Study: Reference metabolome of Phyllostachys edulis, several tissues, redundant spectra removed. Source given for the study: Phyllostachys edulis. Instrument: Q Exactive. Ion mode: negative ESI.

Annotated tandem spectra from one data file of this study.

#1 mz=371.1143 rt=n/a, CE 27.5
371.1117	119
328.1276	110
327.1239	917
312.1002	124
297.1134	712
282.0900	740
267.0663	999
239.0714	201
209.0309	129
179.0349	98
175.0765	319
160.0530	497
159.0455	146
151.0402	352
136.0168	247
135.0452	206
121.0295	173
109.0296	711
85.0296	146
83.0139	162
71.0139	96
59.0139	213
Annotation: C20H19O7-; most likely C20H20O7 as [M-H]-. No structure assigned.
Assigned peaks: 59.0139 C2H3O2- | 71.0139 C3H3O2- | 83.0139 C4H3O2- | 85.0296 C4H5O2- | 109.0296 C6H5O2- | 121.0295 C7H5O2- | 135.0452 C8H7O2- | 136.0168 C7H4O3-• | 151.0402 C8H7O3- | 159.0455 C10H7O2- | 160.0530 C10H8O2-• | 175.0765 C11H11O2- | 179.0349 C9H7O4- | 239.0714 C15H11O3- | 267.0663 C16H11O4- | 282.0900 C17H14O4-• | 297.1134 C18H17O4- (loss of C2H2O3) | 312.1002 C18H16O5-• | 327.1239 C19H19O5- (loss of CO2) | 371.1117 C20H19O7- precursor
Possible structures for C20H20O7 [M-H]- (probability): COc1cc(C2OC(=O)C3C(c4ccc(O)c(OC)c4)OCC23)ccc1O 0.43 | COc1cc(C2OC(c3ccc(O)c(OC)c3)C3C(=O)OCC23)ccc1O 0.08 | COc1cc(C=C2C(=O)OC(c3ccc(O)c(OC)c3)C2CO)ccc1O 0.03 | none of these 0.46

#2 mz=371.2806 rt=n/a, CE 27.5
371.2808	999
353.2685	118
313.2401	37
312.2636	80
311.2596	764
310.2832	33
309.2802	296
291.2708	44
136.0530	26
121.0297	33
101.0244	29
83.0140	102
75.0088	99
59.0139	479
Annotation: Composition C21H39O5-; not identified further.
Assigned peaks: 59.0139 C2H3O2- | 75.0088 C2H3O3- | 83.0140 C4H3O2- | 121.0297 C7H5O2- | 291.2708 C20H35O- (loss of CH4O4) | 309.2802 C20H37O2- (loss of CH2O3) | 311.2596 C19H35O3- (loss of C2H4O2) | 371.2808 C21H39O5- precursor

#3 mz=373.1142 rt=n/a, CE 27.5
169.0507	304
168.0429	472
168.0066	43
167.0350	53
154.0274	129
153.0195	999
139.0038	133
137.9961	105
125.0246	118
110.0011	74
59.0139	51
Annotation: C16H21O10-; most likely C16H22O10 as [M-H]-. No structure assigned.
Assigned peaks: 59.0139 C2H3O2- | 125.0246 C6H5O3- | 153.0195 C7H5O4- | 154.0274 C7H6O4-• | 167.0350 C8H7O4- | 168.0429 C8H8O4-• | 169.0507 C8H9O4-

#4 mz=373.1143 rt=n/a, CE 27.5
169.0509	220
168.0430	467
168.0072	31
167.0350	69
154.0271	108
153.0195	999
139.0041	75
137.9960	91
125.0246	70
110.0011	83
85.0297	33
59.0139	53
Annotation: C16H21O10-; most likely C16H22O10 as [M-H]-. No structure assigned. Class: Organooxygen compounds.
Assigned peaks: 59.0139 C2H3O2- | 125.0246 C6H5O3- | 153.0195 C7H5O4- | 154.0271 C7H6O4-• | 167.0350 C8H7O4- | 168.0430 C8H8O4-• | 169.0509 C8H9O4-

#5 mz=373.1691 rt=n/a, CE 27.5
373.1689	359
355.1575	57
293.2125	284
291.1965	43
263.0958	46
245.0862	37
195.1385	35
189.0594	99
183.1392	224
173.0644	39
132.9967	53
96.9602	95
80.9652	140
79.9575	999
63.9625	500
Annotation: C18H29O6S-; most likely C18H30O6S as [M-H]-. No structure assigned.
Assigned peaks: 80.9652 HO3S- | 96.9602 HO4S- | 132.9967 C4H5O3S- | 183.1392 C11H19O2- | 189.0594 C8H13O3S- | 263.0958 C11H19O5S- | 291.1965 C18H27O3- (loss of H2O3S) | 293.2125 C18H29O3- (loss of SO3) | 373.1689 C18H29O6S- precursor

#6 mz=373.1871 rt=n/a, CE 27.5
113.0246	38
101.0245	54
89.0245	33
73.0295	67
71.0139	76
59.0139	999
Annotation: C18H29O8-; most likely C18H30O8 as [M-H]-. No structure assigned.
Assigned peaks: 59.0139 C2H3O2- | 71.0139 C3H3O2- | 73.0295 C3H5O2- | 101.0245 C4H5O3-

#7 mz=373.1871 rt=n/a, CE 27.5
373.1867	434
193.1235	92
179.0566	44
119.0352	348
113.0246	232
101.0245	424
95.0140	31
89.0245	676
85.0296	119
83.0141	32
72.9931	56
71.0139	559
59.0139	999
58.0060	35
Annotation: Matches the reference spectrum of 2-[2-[(Z)-pent-2-enyl]-3-[3,4,5-trihydroxy-6-(hydroxymethyl)oxan-2-yl]oxycyclopentyl]acetic acid. Formula C18H30O8, ion [M-H]-, structure CCC=CCC1C(CC(=O)O)CCC1OC1OC(CO)C(O)C(O)C1O. No standard was run, so an isomer is possible.
Assigned peaks: 59.0139 C2H3O2- | 71.0139 C3H3O2- | 72.9931 C2HO3- | 83.0141 C4H3O2- | 85.0296 C4H5O2- | 89.0245 C3H5O3- | 95.0140 C5H3O2- | 101.0245 C4H5O3- | 113.0246 C5H5O3- | 119.0352 C4H7O4- | 193.1235 C12H17O2- | 373.1867 C18H29O8- precursor

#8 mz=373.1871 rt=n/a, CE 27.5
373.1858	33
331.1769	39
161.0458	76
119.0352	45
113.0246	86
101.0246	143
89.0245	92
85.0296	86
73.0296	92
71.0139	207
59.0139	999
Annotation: Level 2: 2-[2-[(Z)-pent-2-enyl]-3-[3,4,5-trihydroxy-6-(hydroxymethyl)oxan-2-yl]oxycyclopentyl]acetic acid | C18H30O8 | [M-H]- | OC(=O)CC1CCC(OC2OC(CO)C(O)C(O)C2O)C1CC=CCC Regioisomers cannot be ruled out by MS2. (Lipids and lipid-like molecules / Fatty Acyls).
Assigned peaks: 59.0139 C2H3O2- | 71.0139 C3H3O2- | 85.0296 C4H5O2- | 89.0245 C3H5O3- | 101.0246 C4H5O3- | 113.0246 C5H5O3- | 373.1858 C18H29O8- precursor

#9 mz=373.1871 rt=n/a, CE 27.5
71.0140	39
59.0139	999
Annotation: C18H29O8-; most likely C18H30O8 as [M-H]-. No structure assigned.
Assigned peaks: 59.0139 C2H3O2-

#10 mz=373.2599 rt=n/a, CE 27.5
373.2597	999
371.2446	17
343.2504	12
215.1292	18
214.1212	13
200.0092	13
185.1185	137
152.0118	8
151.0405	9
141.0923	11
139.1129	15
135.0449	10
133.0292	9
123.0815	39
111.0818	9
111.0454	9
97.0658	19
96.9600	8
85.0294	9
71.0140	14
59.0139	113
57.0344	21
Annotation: C20H37O6-; most likely C20H38O6 as [M-H]-. No structure assigned.
Assigned peaks: 57.0344 C3H5O- | 59.0139 C2H3O2- | 71.0140 C3H3O2- | 85.0294 C4H5O2- | 97.0658 C6H9O- | 111.0454 C6H7O2- | 111.0818 C7H11O- | 123.0815 C8H11O- | 133.0292 C8H5O2- | 135.0449 C8H7O2- | 139.1129 C9H15O- | 141.0923 C8H13O2- | 151.0405 C8H7O3- | 185.1185 C10H17O3- | 215.1292 C11H19O4- | 343.2504 C19H35O5- (loss of CH2O) | 373.2597 C20H37O6- precursor

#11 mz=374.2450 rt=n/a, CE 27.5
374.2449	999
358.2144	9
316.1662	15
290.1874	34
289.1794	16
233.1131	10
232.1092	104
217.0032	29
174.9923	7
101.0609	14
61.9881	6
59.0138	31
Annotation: C21H32N3O3-; most likely C21H33N3O3 as [M-H]-. No structure assigned. Class: Benzene and substituted derivatives.
Assigned peaks: 59.0138 C2H3O2- | 101.0609 C5H9O2- | 232.1092 C12H14N3O2- | 289.1794 C16H23N3O2-• | 290.1874 C16H24N3O2- (loss of C5H8O) | 358.2144 C20H28N3O3- (loss of CH4) | 374.2449 C21H32N3O3- precursor
Possible structures for C21H33N3O3 [M-H]- (probability): CC(C)(C)C(=O)Nc1cc(NC(=O)C(C)(C)C)cc(NC(=O)C(C)(C)C)c1 0.47 | CC(C)(C)C(=O)Nc1ccc(NC(=O)C(C)(C)C)c(NC(=O)C(C)(C)C)c1 0.04 | N-[3,5-bis(2-methylbutanoylamino)phenyl]-2-methylbutanamide, CCC(C)C(=O)Nc1cc(NC(=O)C(C)CC)cc(NC(=O)C(C)CC)c1 0.04 | none of these 0.45

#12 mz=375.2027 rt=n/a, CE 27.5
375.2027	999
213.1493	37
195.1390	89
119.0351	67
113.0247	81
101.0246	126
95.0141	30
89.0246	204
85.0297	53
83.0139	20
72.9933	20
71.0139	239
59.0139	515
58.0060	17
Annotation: Composition C18H31O8-; not identified further.
Assigned peaks: 59.0139 C2H3O2- | 71.0139 C3H3O2- | 85.0297 C4H5O2- | 89.0246 C3H5O3- | 95.0141 C5H3O2- | 101.0246 C4H5O3- | 113.0247 C5H5O3- | 119.0351 C4H7O4- | 195.1390 C12H19O2- | 213.1493 C12H21O3- | 375.2027 C18H31O8- precursor

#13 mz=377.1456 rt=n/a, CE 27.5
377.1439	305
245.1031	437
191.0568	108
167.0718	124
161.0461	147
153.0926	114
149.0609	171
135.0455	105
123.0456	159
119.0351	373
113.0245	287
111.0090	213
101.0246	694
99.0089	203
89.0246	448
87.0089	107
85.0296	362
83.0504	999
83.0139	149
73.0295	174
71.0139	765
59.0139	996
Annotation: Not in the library, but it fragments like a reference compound (CC1(C)C2CC=C(COC3OC(COC4OCC(O)(CO)C4O)C(O)C(O)C3O)C1C2) offset by -68.0626 = -C5H8. That gives C16H26O10 ([M-H]-). The link is tentative.
Assigned peaks: 59.0139 C2H3O2- | 71.0139 C3H3O2- | 73.0295 C3H5O2- | 83.0139 C4H3O2- | 83.0504 C5H7O- | 85.0296 C4H5O2- | 87.0089 C3H3O3- | 89.0246 C3H5O3- | 99.0089 C4H3O3- | 101.0246 C4H5O3- | 111.0090 C5H3O3- | 113.0245 C5H5O3- | 119.0351 C4H7O4- | 161.0461 C6H9O5- | 191.0568 C7H11O6- | 245.1031 C11H17O6- | 377.1439 C16H25O10- precursor

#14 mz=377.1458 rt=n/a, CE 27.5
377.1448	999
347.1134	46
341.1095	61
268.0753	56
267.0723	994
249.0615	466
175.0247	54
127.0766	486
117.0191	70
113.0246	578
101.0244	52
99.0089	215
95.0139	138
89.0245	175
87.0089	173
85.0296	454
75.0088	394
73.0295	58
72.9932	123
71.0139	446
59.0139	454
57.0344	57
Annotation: Composition C16H25O10-; not identified further.
Assigned peaks: 57.0344 C3H5O- | 59.0139 C2H3O2- | 71.0139 C3H3O2- | 72.9932 C2HO3- | 73.0295 C3H5O2- | 75.0088 C2H3O3- | 85.0296 C4H5O2- | 87.0089 C3H3O3- | 89.0245 C3H5O3- | 95.0139 C5H3O2- | 99.0089 C4H3O3- | 101.0244 C4H5O3- | 113.0246 C5H5O3- | 117.0191 C4H5O4- | 127.0766 C7H11O2- | 175.0247 C6H7O6- | 249.0615 C9H13O8- | 267.0723 C9H15O9- | 377.1448 C16H25O10- precursor

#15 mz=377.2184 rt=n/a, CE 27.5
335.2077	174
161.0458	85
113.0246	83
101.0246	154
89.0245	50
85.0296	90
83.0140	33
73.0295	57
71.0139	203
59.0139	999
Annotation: Composition C18H33O8-; not identified further. Class: Fatty Acyls.
Assigned peaks: 59.0139 C2H3O2- | 71.0139 C3H3O2- | 73.0295 C3H5O2- | 85.0296 C4H5O2- | 89.0245 C3H5O3- | 101.0246 C4H5O3- | 113.0246 C5H5O3- | 161.0458 C6H9O5- | 335.2077 C16H31O7- (loss of C2H2O)

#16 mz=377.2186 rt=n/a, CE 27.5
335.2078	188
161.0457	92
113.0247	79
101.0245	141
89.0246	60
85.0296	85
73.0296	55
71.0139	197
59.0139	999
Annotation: Composition C18H33O8-; not identified further. Class: Fatty Acyls.
Assigned peaks: 59.0139 C2H3O2- | 71.0139 C3H3O2- | 73.0296 C3H5O2- | 85.0296 C4H5O2- | 89.0246 C3H5O3- | 101.0245 C4H5O3- | 113.0247 C5H5O3- | 161.0457 C6H9O5- | 335.2078 C16H31O7- (loss of C2H2O)

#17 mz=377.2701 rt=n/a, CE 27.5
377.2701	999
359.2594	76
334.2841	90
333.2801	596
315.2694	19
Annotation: C23H37O4-; most likely C23H38O4 as [M-H]-. No structure assigned.
Assigned peaks: 333.2801 C22H37O2- (loss of CO2) | 359.2594 C23H35O3- (loss of H2O) | 377.2701 C23H37O4- precursor

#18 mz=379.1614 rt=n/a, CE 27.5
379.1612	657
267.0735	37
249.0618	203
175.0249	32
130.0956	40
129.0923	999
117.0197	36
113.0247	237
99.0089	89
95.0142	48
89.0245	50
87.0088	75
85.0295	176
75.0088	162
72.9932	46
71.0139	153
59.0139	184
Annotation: Composition C16H27O10-; not identified further.
Assigned peaks: 59.0139 C2H3O2- | 71.0139 C3H3O2- | 72.9932 C2HO3- | 75.0088 C2H3O3- | 85.0295 C4H5O2- | 87.0088 C3H3O3- | 89.0245 C3H5O3- | 95.0142 C5H3O2- | 99.0089 C4H3O3- | 113.0247 C5H5O3- | 129.0923 C7H13O2- | 249.0618 C9H13O8- | 379.1612 C16H27O10- precursor

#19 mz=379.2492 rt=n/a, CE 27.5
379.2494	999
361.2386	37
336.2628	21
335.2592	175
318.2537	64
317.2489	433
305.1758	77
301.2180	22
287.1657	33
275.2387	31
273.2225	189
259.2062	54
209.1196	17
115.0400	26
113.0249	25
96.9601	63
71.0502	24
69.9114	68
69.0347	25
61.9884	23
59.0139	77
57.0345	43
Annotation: C22H35O5-; most likely C22H36O5 as [M-H]-. No structure assigned.
Assigned peaks: 57.0345 C3H5O- | 59.0139 C2H3O2- | 69.0347 C4H5O- | 71.0502 C4H7O- | 113.0249 C5H5O3- | 115.0400 C5H7O3- | 273.2225 C19H29O- | 275.2387 C19H31O- | 301.2180 C20H29O2- (loss of C2H6O3) | 305.1758 C18H25O4- (loss of C4H10O) | 317.2489 C21H33O2- (loss of CH2O3) | 335.2592 C21H35O3- (loss of CO2) | 361.2386 C22H33O4- (loss of H2O) | 379.2494 C22H35O5- precursor

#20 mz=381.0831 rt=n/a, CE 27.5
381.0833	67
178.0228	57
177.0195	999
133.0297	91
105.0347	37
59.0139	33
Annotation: C17H17O10-; most likely C17H18O10 as [M-H]-. No structure assigned. Class: Coumarins and derivatives.
Assigned peaks: 133.0297 C8H5O2- | 177.0195 C9H5O4- | 381.0833 C17H17O10- precursor
Possible structures for C17H18O10 [M-H]- (probability): CC(=O)OCC1OC(Oc2cc3oc(=O)ccc3cc2O)C(O)C(O)C1O (in silico) 0.09 | CC(=O)OCC1OC(Oc2c(O)ccc3ccc(=O)oc23)C(O)C(O)C1O 0.04 | none of these 0.87
